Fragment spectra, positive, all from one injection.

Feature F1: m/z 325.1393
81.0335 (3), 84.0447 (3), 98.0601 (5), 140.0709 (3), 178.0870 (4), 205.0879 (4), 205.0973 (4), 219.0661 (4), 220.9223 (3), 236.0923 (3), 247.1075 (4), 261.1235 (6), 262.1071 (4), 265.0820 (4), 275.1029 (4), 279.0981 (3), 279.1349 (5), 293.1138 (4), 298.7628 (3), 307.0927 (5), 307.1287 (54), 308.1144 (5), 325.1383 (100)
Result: Composition C15H21N2O6+; not identified further. Class: Carboxylic acids and derivatives. (p = 0.98). tR 4.3 min.
Assigned peaks: m/z 325.1383 C15H21N2O6+ precursor; m/z 307.1287 C15H19N2O5+ (H2O lost); m/z 293.1138 C14H17N2O5+ (CH4O lost); m/z 279.1349 C14H19N2O4+ (CH2O2 lost); m/z 279.0981 C13H15N2O5+ (C2H6O lost); m/z 275.1029 C14H15N2O4+ (CH6O2 lost); m/z 265.0820 C12H13N2O5+ (C3H8O lost); m/z 262.1071 C14H16NO4+ (CH5NO2 lost); m/z 261.1235 C14H17N2O3+ (CH2O2 + H2O lost); m/z 247.1075 C13H15N2O3+ (C2H6O3 lost); m/z 236.0923 C12H14NO4+ (C3H7NO2 lost); m/z 219.0661 C12H11O4+ (C3H10N2O2 lost); m/z 205.0973 C11H13N2O2+ (C4H8O4 lost); m/z 178.0870 C10H12NO2+ (C5H9NO4 lost); m/z 140.0709 C7H10NO2+ (C8H11NO4 lost); m/z 98.0601 C5H8NO+; m/z 84.0447 C4H6NO+; m/z 81.0335 C5H5O+

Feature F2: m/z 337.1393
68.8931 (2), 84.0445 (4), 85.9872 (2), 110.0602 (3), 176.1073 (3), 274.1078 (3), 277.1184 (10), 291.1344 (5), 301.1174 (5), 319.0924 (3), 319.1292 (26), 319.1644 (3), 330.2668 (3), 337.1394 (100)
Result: Composition C16H21N2O6+; not identified further. (p = 0.91). tR 4.4 min.
Assigned peaks: m/z 337.1394 C16H21N2O6+ precursor; m/z 319.1292 C16H19N2O5+ (H2O lost); m/z 301.1174 C16H17N2O4+ (2 H2O lost); m/z 291.1344 C15H19N2O4+ (CH2O2 lost); m/z 277.1184 C14H17N2O4+ (C2H4O2 lost); m/z 274.1078 C15H16NO4+ (CH5NO2 lost); m/z 176.1073 C11H14NO+ (C5H7NO5 lost); m/z 110.0602 C6H8NO+; m/z 85.9872 C2NO3+; m/z 84.0445 C4H6NO+
Possible structures for C16H20N2O6 [M+H]+ (probability): 0.26 Pyriferine C, COc1ccc(C)c(C(=O)C2(C)N=C(O)CCC(N)C(=O)O2)c1O; 0.03 COc1ccc(CCN2C(=O)NC(CCC(=O)O)C2=O)cc1OC; 0.71 not listed

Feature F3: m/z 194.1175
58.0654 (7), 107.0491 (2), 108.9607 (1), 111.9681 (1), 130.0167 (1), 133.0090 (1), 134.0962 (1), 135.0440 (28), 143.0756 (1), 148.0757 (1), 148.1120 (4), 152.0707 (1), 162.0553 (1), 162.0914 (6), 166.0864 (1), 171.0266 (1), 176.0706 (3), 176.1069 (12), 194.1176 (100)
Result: Likely formula C11H15NO2 ([M+H]+, ion C11H16NO2+). (p = 0.74). tR 4.4 min.
Assigned peaks: m/z 194.1176 C11H16NO2+ precursor; m/z 176.1069 C11H14NO+ (H2O lost); m/z 166.0864 C9H12NO2+ (C2H4 lost); m/z 162.0914 C10H12NO+ (CH4O lost); m/z 148.1120 C10H14N+ (CH2O2 lost); m/z 135.0440 C8H7O2+ (C3H9N lost); m/z 107.0491 C7H7O+ (C4H9NO lost); m/z 58.0654 C3H8N+ (C8H8O2 lost)

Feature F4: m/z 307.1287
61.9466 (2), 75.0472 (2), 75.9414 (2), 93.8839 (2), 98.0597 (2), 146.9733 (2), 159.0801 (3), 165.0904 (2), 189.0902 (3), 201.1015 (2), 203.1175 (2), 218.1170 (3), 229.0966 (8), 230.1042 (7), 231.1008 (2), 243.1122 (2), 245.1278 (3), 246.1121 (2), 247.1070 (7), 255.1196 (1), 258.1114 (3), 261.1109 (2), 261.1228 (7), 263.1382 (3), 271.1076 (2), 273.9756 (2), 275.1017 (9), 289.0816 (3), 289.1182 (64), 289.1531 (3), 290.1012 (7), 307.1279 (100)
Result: Composition C15H19N2O5+; not identified further. (p = 1.00). tR 4.5 min.
Assigned peaks: m/z 307.1279 C15H19N2O5+ precursor; m/z 289.1182 C15H17N2O4+ (H2O lost); m/z 275.1017 C14H15N2O4+ (CH4O lost); m/z 263.1382 C14H19N2O3+ (CO2 lost); m/z 261.1228 C14H17N2O3+ (CH2O2 lost); m/z 247.1070 C13H15N2O3+ (C2H4O2 lost); m/z 245.1278 C14H17N2O2+ (CH2O3 lost); m/z 230.1042 C13H14N2O2+•; m/z 229.0966 C13H13N2O2+ (C2H6O3 lost); m/z 218.1170 C13H16NO2+ (C2H3NO3 lost); m/z 189.0902 C12H13O2+ (C3H6N2O3 lost); m/z 159.0801 C11H11O+ (C4H8N2O4 lost)

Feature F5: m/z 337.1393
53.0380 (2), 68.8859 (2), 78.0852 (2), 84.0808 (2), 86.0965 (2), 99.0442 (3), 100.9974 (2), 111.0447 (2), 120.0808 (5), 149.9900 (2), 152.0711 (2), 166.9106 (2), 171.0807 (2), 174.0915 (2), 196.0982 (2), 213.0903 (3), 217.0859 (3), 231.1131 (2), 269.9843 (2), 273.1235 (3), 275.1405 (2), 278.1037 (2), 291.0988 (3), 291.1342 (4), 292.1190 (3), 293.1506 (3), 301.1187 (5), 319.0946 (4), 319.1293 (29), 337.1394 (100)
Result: Ion formula probably C16H21N2O6+. (p = 0.78). tR 4.5 min.
Assigned peaks: m/z 337.1394 C16H21N2O6+ precursor; m/z 319.1293 C16H19N2O5+ (H2O lost); m/z 301.1187 C16H17N2O4+ (2 H2O lost); m/z 293.1506 C15H21N2O4+ (CO2 lost); m/z 291.1342 C15H19N2O4+ (CH2O2 lost); m/z 273.1235 C15H17N2O3+ (CH2O2 + H2O lost); m/z 231.1131 C13H15N2O2+ (C3H6O4 lost); m/z 217.0859 C13H13O3+ (C3H8N2O3 lost); m/z 213.0903 C14H13O2+ (C2H8N2O4 lost); m/z 174.0915 C11H12NO+ (C5H9NO5 lost); m/z 171.0807 C12H11O+ (C4H10N2O5 lost); m/z 152.0711 C8H10NO2+ (C8H11NO4 lost); m/z 120.0808 C8H10N+; m/z 111.0447 C6H7O2+; m/z 100.9974 C2HN2O3+; m/z 99.0442 C5H7O2+; m/z 86.0965 C5H12N+; m/z 84.0808 C5H10N+; m/z 53.0380 C4H5+

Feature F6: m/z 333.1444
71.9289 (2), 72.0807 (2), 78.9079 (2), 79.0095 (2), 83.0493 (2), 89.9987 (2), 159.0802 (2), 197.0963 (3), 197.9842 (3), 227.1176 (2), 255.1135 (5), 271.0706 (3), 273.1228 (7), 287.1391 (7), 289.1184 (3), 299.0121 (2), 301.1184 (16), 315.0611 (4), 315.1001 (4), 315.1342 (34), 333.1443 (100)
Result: Likely formula C17H20N2O5 ([M+H]+, ion C17H21N2O5+). (p = 0.84). tR 4.5 min.
Assigned peaks: m/z 333.1443 C17H21N2O5+ precursor; m/z 315.1342 C17H19N2O4+ (H2O lost); m/z 301.1184 C16H17N2O4+ (CH4O lost); m/z 289.1184 C15H17N2O4+ (C2H4O lost); m/z 287.1391 C16H19N2O3+ (CH2O2 lost); m/z 273.1228 C15H17N2O3+ (C2H4O2 lost); m/z 271.0706 C14H11N2O4+ (C3H10O lost); m/z 255.1135 C15H15N2O2+ (C2H6O3 lost); m/z 227.1176 C14H15N2O+ (C3H6O4 lost); m/z 197.0963 C14H13O+ (C3H8N2O4 lost); m/z 159.0802 C11H11O+ (C6H10N2O4 lost); m/z 83.0493 C5H7O+; m/z 72.0807 C4H10N+

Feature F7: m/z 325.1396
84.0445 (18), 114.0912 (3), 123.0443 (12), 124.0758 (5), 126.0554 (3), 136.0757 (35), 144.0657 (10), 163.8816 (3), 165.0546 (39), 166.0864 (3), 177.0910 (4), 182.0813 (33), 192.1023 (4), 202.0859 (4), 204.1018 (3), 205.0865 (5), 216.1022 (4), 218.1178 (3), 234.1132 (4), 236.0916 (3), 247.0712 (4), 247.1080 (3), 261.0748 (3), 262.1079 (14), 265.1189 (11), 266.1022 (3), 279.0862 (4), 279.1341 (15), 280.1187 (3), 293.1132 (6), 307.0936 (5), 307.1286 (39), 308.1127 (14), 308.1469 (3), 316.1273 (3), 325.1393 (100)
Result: Likely formula C15H20N2O6 ([M+H]+, ion C15H21N2O6+). Class: Carboxylic acids and derivatives. (p = 0.93). tR 4.6 min.
Assigned peaks: m/z 325.1393 C15H21N2O6+ precursor; m/z 308.1127 C15H18NO6+ (NH3 lost); m/z 307.1286 C15H19N2O5+ (H2O lost); m/z 293.1132 C14H17N2O5+ (CH4O lost); m/z 280.1187 C14H18NO5+ (CH3NO lost); m/z 279.1341 C14H19N2O4+ (CH2O2 lost); m/z 279.0862 C14H15O6+ (CH6N2 lost); m/z 266.1022 C13H16NO5+ (C2H5NO lost); m/z 265.1189 C13H17N2O4+ (C2H4O2 lost); m/z 262.1079 C14H16NO4+ (CH5NO2 lost); m/z 261.0748 C14H13O5+ (CH8N2O lost); m/z 247.1080 C13H15N2O3+ (C2H6O3 lost); m/z 247.0712 C12H11N2O4+ (C3H10O2 lost); m/z 236.0916 C12H14NO4+ (C3H7NO2 lost); m/z 234.1132 C13H16NO3+ (C2H5NO3 lost); m/z 218.1178 C13H16NO2+ (C2H5NO4 lost); m/z 216.1022 C13H14NO2+ (C2H7NO4 lost); m/z 205.0865 C12H13O3+ (C3H8N2O3 lost); m/z 204.1018 C12H14NO2+ (C3H7NO4 lost); m/z 202.0859 C12H12NO2+ (C3H9NO4 lost); m/z 192.1023 C11H14NO2+ (C4H7NO4 lost); m/z 182.0813 C9H12NO3+ (C6H9NO3 lost); m/z 177.0910 C11H13O2+ (C4H8N2O4 lost); m/z 166.0864 C9H12NO2+ (C6H9NO4 lost); m/z 165.0546 C9H9O3+ (C6H12N2O3 lost); m/z 144.0657 C6H10NO3+ (C9H11NO3 lost); m/z 136.0757 C8H10NO+ (C7H11NO5 lost); m/z 126.0554 C6H8NO2+ (C9H13NO4 lost); m/z 124.0758 C7H10NO+; m/z 123.0443 C7H7O2+; m/z 114.0912 C6H12NO+; m/z 84.0445 C4H6NO+

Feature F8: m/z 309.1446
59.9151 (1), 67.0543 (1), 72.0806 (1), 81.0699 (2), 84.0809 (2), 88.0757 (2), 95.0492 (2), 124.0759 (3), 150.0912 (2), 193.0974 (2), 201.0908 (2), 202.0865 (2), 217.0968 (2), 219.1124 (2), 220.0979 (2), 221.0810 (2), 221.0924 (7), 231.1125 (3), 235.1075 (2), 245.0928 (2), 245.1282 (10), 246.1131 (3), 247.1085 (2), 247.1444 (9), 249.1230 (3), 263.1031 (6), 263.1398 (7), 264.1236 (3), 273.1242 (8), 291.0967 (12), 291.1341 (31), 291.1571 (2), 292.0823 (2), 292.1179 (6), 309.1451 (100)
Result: Composition C15H21N2O5+; not identified further. (p = 0.98). tR 4.6 min.
Assigned peaks: m/z 309.1451 C15H21N2O5+ precursor; m/z 292.1179 C15H18NO5+ (NH3 lost); m/z 291.1341 C15H19N2O4+ (H2O lost); m/z 273.1242 C15H17N2O3+ (2 H2O lost); m/z 264.1236 C14H18NO4+ (CH3NO lost); m/z 263.1398 C14H19N2O3+ (CH2O2 lost); m/z 263.1031 C13H15N2O4+ (C2H6O lost); m/z 249.1230 C13H17N2O3+ (C2H4O2 lost); m/z 247.1444 C14H19N2O2+ (CH2O3 lost); m/z 247.1085 C13H15N2O3+ (C2H6O2 lost); m/z 246.1131 C14H16NO3+ (CH5NO2 lost); m/z 245.1282 C14H17N2O2+ (CH2O2 + H2O lost); m/z 245.0928 C13H13N2O3+ (C2H8O2 lost); m/z 235.1075 C12H15N2O3+ (C3H6O2 lost); m/z 231.1125 C13H15N2O2+ (C2H6O3 lost); m/z 221.0924 C11H13N2O3+ (C4H8O2 lost); m/z 221.0810 C12H13O4+ (C3H8N2O lost); m/z 219.1124 C12H15N2O2+ (C3H6O3 lost); m/z 217.0968 C12H13N2O2+ (C3H8O3 lost); m/z 202.0865 C12H12NO2+ (C3H9NO3 lost); m/z 201.0908 C13H13O2+ (C2H8N2O3 lost); m/z 193.0974 C10H13N2O2+ (C5H8O3 lost); m/z 150.0912 C9H12NO+ (C6H9NO4 lost); m/z 124.0759 C7H10NO+ (C8H11NO4 lost); m/z 95.0492 C6H7O+; m/z 88.0757 C4H10NO+; m/z 84.0809 C5H10N+; m/z 81.0699 C6H9+; m/z 72.0806 C4H10N+; m/z 67.0543 C5H7+

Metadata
Listed for the study as a whole: Synechococcus, environmental samples
Mass spectrometer: Q Exactive
Preparation in this study: Positive mode LC-MS/MS on a Q Exactive; marine dissolved organic matter and algal extracts.
Method: positive mode MS/MS, Q Exactive
Study: DOM Interlab-LCMS 2021 - lab22
